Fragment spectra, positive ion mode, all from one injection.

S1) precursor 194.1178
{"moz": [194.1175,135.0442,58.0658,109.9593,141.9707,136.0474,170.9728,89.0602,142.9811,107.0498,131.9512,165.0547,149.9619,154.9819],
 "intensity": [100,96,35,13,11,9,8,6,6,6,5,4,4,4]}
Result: Composition C11H16NO2+; not identified further. Confidence 0.96. Retention time: 3.9 min.

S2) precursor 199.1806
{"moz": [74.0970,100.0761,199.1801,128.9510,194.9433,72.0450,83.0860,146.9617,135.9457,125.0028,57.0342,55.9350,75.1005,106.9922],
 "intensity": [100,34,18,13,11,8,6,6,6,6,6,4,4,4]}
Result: Likely formula C11H22N2O ([M+H]+, ion C11H23N2O+). Likely class: Organic carbonic acids and derivatives. Confidence 0.97. Retention time: 3.9 min.
Possible structures for C11H22N2O [M+H]+ (probability): 3-cyclohexyl-1,1-diethylurea, CCN(CC)C(=O)NC1CCCCC1 (0.45); none of these (0.55)

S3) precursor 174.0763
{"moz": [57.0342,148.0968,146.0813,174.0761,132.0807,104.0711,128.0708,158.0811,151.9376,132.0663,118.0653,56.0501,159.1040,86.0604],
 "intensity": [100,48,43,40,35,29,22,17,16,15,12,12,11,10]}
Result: Composition C7H12NO4+; not identified further. Confidence 0.98. Retention time: 4.0 min.

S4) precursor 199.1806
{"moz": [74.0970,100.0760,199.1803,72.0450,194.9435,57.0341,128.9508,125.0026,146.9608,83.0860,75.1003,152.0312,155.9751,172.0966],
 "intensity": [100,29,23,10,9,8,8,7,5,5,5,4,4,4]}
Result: Likely formula C11H22N2O ([M+H]+, ion C11H23N2O+). Likely class: Organic carbonic acids and derivatives. Confidence 0.97. Retention time: 4.0 min.
Possible structures for C11H22N2O [M+H]+ (probability): 3-cyclohexyl-1,1-diethylurea, CCN(CC)C(=O)NC1CCCCC1 (0.45); none of these (0.55)

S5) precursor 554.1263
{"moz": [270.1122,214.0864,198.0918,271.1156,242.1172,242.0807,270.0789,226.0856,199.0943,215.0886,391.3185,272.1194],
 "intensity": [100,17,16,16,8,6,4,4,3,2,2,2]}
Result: No confident match or formula. Retention time: 4.0 min.

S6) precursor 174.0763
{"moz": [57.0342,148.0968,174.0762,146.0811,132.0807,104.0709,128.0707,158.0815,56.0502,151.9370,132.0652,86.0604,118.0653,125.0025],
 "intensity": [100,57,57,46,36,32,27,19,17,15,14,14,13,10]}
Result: Composition C7H12NO4+; not identified further. Confidence 0.98. Retention time: 4.1 min.

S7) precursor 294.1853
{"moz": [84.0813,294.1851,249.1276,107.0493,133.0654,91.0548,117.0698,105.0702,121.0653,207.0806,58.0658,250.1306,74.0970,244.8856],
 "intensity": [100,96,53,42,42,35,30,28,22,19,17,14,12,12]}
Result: Likely formula C20H23NO ([M+H]+, ion C20H24NO+). Likely class: Dibenzocycloheptenes. Confidence 0.97. Retention time: 4.1 min.

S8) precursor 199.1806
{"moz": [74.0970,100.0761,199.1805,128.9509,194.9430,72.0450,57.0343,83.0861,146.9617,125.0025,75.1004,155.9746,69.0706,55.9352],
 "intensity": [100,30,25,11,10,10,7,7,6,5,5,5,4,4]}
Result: Likely formula C11H22N2O ([M+H]+, ion C11H23N2O+). Likely class: Organic carbonic acids and derivatives. Confidence 0.97. Retention time: 4.1 min.
Possible structures for C11H22N2O [M+H]+ (probability): 3-cyclohexyl-1,1-diethylurea, CCN(CC)C(=O)NC1CCCCC1 (0.45); none of these (0.55)

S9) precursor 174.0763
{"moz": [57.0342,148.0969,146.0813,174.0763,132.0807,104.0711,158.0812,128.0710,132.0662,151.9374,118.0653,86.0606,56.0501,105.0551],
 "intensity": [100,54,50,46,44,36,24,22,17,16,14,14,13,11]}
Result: Composition C7H12NO4+; not identified further. Confidence 0.98. Retention time: 4.1 min.

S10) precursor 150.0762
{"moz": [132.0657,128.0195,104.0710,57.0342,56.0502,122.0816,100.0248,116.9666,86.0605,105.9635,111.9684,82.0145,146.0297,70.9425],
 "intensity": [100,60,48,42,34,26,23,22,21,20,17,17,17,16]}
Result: Likely formula C5H11NO4 ([M+H]+, ion C5H12NO4+). Confidence 0.94. Retention time: 4.2 min.

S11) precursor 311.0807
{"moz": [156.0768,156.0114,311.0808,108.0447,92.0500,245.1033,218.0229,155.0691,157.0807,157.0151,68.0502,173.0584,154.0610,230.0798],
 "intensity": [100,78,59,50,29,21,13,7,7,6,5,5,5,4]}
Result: [M+H]+ of Sulfadimethoxine (C12H14N4O4S); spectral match. c1c(NS(=O)(=O)c2ccc(N)cc2)nc(OC)nc1OC Could also be Sulfadoxine (COc1ncnc(NS(=O)(=O)c2ccc(N)cc2)c1OC). (Benzenoids > Benzene and substituted derivatives). Retention time: 4.2 min.

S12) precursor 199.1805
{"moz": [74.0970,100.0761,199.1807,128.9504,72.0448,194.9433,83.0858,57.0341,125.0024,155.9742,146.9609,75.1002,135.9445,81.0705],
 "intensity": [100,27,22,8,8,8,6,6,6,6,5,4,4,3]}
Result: Likely formula C11H22N2O ([M+H]+, ion C11H23N2O+). Likely class: Organic carbonic acids and derivatives. Confidence 0.97. Retention time: 4.2 min.
Possible structures for C11H22N2O [M+H]+ (probability): 3-cyclohexyl-1,1-diethylurea, CCN(CC)C(=O)NC1CCCCC1 (0.45); none of these (0.55)

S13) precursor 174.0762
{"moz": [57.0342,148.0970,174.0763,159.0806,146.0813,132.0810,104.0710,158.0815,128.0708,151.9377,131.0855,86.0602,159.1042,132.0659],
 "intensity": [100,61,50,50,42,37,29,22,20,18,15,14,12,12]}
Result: Composition C7H12NO4+; not identified further. Confidence 0.98. Retention time: 4.3 min.

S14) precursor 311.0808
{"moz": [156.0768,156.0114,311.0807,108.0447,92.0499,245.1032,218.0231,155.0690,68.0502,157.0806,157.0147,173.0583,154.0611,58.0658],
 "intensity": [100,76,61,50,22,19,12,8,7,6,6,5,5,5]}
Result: C12H14N4O4S, seen as [M+H]+. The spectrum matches Sulfadimethoxine, COc1cc(NS(=O)(=O)c2ccc(N)cc2)nc(OC)n1 (MSI level 2). The isomer Sulfadoxine (COc1ncnc(NS(=O)(=O)c2ccc(N)cc2)c1OC) fits about as well. Compound class: Benzene and substituted derivatives. Retention time: 4.3 min.

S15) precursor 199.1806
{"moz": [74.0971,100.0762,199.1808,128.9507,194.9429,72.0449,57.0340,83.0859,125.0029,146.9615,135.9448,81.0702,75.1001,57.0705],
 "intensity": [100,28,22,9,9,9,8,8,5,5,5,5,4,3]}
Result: Likely formula C11H22N2O ([M+H]+, ion C11H23N2O+). Likely class: Organic carbonic acids and derivatives. Confidence 0.97. Retention time: 4.3 min.
Possible structures for C11H22N2O [M+H]+ (probability): 3-cyclohexyl-1,1-diethylurea, CCN(CC)C(=O)NC1CCCCC1 (0.45); none of these (0.55)

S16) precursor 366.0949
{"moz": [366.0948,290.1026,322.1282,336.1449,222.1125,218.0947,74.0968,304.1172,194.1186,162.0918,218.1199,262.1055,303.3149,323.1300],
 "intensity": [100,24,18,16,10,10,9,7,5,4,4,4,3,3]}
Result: No annotation. Retention time: 4.4 min.

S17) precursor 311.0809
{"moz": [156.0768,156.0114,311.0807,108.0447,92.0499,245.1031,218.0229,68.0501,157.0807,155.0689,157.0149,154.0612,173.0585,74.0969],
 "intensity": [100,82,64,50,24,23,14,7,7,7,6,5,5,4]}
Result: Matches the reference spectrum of Sulfadimethoxine. Formula C12H14N4O4S, ion [M+H]+, structure COc1cc(NS(=O)(=O)c2ccc(N)cc2)nc(OC)n1. Could also be Sulfadoxine (COc1ncnc(NS(=O)(=O)c2ccc(N)cc2)c1OC). (Benzene and substituted derivatives). Retention time: 4.4 min.

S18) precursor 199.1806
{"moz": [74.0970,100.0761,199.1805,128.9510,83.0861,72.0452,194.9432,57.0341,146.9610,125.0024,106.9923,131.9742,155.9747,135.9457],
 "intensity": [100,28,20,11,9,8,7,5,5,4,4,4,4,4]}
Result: Likely formula C11H22N2O ([M+H]+, ion C11H23N2O+). Likely class: Organic carbonic acids and derivatives. Confidence 0.97. Retention time: 4.4 min.
Possible structures for C11H22N2O [M+H]+ (probability): 3-cyclohexyl-1,1-diethylurea, CCN(CC)C(=O)NC1CCCCC1 (0.45); none of these (0.55)

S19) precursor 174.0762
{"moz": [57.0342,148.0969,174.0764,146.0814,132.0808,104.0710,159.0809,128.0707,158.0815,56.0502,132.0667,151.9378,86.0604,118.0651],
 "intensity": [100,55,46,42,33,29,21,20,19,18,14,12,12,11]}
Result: Composition C7H12NO4+; not identified further. Confidence 0.98. Retention time: 4.4 min.

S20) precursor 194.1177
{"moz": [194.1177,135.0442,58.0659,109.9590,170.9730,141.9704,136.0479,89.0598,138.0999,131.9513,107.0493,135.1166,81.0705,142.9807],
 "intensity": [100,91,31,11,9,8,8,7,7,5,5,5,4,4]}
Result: Composition C11H16NO2+; not identified further. Confidence 0.99. Retention time: 4.5 min.
Possible structures (probability): 4-[2-(methylamino)propyl]benzoic acid, CNC(C)Cc1ccc(C(=O)O)cc1 as [M+H]+ (0.06); 3,4-Methylenedioxy-N-methylamphetamine (MDMA), CNC(C)Cc1ccc2c(c1)OCO2 as [M+H]+ (0.06); (4-carboxyphenyl)methyl-trimethylazanium, C[N+](C)(C)Cc1ccc(C(=O)O)cc1 as [M]+ (0.05); none of these (0.83)

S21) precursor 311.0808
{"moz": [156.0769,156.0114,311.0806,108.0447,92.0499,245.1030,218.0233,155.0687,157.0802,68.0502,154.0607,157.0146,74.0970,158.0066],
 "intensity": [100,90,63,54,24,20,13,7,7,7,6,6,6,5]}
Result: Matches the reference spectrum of Sulfadimethoxine. Formula C12H14N4O4S, ion [M+H]+, structure COc1cc(NS(=O)(=O)c2ccc(N)cc2)nc(OC)n1. Could also be Sulfadoxine (COc1ncnc(NS(=O)(=O)c2ccc(N)cc2)c1OC). Belongs to Benzenoids > Benzene and substituted derivatives. Retention time: 4.5 min.

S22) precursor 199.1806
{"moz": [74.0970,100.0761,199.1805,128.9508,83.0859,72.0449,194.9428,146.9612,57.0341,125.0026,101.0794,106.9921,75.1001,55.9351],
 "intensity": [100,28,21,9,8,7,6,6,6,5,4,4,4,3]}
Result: Likely formula C11H22N2O ([M+H]+, ion C11H23N2O+). Likely class: Organic carbonic acids and derivatives. Confidence 0.97. Retention time: 4.5 min.
Possible structures for C11H22N2O [M+H]+ (probability): 3-cyclohexyl-1,1-diethylurea, CCN(CC)C(=O)NC1CCCCC1 (0.45); none of these (0.55)

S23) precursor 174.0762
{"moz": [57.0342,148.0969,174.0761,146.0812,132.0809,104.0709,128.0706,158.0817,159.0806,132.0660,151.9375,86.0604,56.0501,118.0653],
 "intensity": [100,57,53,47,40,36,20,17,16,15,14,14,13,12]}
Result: Composition C7H12NO4+; not identified further. Confidence 0.98. Retention time: 4.5 min.

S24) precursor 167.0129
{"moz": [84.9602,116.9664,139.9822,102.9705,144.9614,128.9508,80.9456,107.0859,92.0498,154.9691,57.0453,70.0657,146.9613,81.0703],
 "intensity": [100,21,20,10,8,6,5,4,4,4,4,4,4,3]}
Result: No annotation. Retention time: 4.5 min.

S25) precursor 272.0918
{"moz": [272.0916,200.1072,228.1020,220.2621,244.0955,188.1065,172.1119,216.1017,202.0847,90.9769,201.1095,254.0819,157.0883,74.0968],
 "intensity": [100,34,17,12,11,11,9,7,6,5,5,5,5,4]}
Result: Composition C15H14NO4+; not identified further. Confidence 0.99. Retention time: 4.6 min.

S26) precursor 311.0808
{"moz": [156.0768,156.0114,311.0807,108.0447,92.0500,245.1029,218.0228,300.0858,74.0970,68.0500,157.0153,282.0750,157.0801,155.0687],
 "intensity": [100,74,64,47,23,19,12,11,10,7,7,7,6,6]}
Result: Neutral formula C12H14N4O4S ([M+H]+); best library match Sulfadimethoxine, SMILES COc1cc(NS(=O)(=O)c2ccc(N)cc2)nc(OC)n1. The isomer Sulfadoxine (COc1ncnc(NS(=O)(=O)c2ccc(N)cc2)c1OC) fits about as well. Class: Benzene and substituted derivatives. Retention time: 4.6 min.

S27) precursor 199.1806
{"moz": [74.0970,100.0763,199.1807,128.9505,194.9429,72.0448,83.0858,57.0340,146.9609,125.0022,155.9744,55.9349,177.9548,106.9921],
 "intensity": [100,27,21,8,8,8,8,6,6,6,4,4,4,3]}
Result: Likely formula C11H22N2O ([M+H]+, ion C11H23N2O+). Likely class: Organic carbonic acids and derivatives. Confidence 0.97. Retention time: 4.6 min.
Possible structures for C11H22N2O [M+H]+ (probability): 3-cyclohexyl-1,1-diethylurea, CCN(CC)C(=O)NC1CCCCC1 (0.45); none of these (0.55)

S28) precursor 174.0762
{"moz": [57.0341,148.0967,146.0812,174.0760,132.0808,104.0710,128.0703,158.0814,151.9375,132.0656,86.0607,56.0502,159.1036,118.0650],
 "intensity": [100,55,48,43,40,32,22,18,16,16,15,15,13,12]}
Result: Composition C7H12NO4+; not identified further. Confidence 0.98. Retention time: 4.6 min.

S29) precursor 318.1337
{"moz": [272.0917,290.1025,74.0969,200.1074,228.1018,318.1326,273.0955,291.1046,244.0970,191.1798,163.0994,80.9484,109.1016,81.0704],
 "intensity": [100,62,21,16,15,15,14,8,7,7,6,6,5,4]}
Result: Likely formula C17H19NO5 ([M+H]+, ion C17H20NO5+). Confidence 0.86. Retention time: 4.6 min.

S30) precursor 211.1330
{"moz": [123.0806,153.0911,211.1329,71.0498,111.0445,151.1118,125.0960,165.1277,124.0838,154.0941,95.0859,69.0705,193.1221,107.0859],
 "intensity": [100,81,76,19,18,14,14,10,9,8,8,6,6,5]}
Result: Composition C12H19O3+; not identified further. Confidence 1.00. Retention time: 4.7 min.

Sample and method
Instrument: Q Exactive HF
Preparation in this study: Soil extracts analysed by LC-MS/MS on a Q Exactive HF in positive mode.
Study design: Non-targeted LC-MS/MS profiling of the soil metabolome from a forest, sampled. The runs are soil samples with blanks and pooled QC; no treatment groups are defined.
Run type: pooled QC
Data set: Tuebingen Forest Soil Meta-Metabolome
